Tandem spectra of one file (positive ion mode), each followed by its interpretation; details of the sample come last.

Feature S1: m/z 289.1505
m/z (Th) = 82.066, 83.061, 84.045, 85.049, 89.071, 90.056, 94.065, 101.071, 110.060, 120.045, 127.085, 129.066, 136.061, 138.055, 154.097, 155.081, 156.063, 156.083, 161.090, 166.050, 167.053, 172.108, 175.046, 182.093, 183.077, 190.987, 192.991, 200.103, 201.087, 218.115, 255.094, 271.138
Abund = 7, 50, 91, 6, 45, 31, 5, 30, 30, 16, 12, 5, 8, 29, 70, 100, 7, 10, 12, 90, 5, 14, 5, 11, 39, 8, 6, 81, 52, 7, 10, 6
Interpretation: C11H21N4O5+; most likely C11H20N4O5 as [M+H]+. No structure assigned. Observed at 0.8 min.
Assigned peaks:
  201.087: C8H13N2O4+ loss of C3H8N2O
  200.103: C8H14N3O3+ loss of C3H7NO2
  183.077: C8H11N2O3+
  182.093: C8H12N3O2+
  175.046: C4H7N4O4+
  172.108: C7H14N3O2+
  166.050: C8H8NO3+
  155.081: C7H11N2O2+
  154.097: C7H12N3O+
  138.055: C7H8NO2+
  136.061: C4H10NO4+
  129.066: C5H9N2O2+
  120.045: C7H6NO+
  110.060: C6H8NO+
  101.071: C4H9N2O+
  94.065: C6H8N+
  90.056: C3H8NO2+
  89.071: C3H9N2O+
  84.045: C4H6NO+
  83.061: C4H7N2+
  82.066: C5H8N+

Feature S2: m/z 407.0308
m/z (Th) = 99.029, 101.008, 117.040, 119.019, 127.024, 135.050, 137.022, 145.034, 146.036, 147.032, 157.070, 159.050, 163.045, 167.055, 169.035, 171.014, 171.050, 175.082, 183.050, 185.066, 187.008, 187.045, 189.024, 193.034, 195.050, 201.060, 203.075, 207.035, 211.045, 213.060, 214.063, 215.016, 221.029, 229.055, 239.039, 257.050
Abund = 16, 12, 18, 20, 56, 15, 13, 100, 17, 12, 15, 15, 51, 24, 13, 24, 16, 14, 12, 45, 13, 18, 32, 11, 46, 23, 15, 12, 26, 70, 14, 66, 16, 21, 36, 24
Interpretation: Ion C18H10F3N2O4S+; neutral C18H9F3N2O4S, RDBE 14; structure open. Observed at 0.9 min.

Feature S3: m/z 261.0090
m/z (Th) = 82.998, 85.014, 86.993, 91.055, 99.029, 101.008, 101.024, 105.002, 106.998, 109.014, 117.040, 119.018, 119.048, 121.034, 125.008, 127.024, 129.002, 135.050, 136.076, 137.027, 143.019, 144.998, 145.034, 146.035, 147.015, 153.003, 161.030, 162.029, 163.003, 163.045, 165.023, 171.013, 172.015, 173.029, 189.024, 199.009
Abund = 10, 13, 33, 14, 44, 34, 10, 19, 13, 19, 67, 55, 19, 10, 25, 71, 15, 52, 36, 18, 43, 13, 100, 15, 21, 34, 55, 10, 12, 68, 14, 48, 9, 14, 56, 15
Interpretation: Not annotated. Observed at 0.9 min.

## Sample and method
Organism: Macrocystis
Acquired on: maXis
Preparation in this study: 50% methanol/water extracts of dried seaweed; LC-MS/MS on a Bruker maXis qTOF.
Material: seaweed thallus
Extract: 50% methanol/water
Title: Macroalgae samples from Kona, HI
Keywords: seaweed, macroalgae
MassIVE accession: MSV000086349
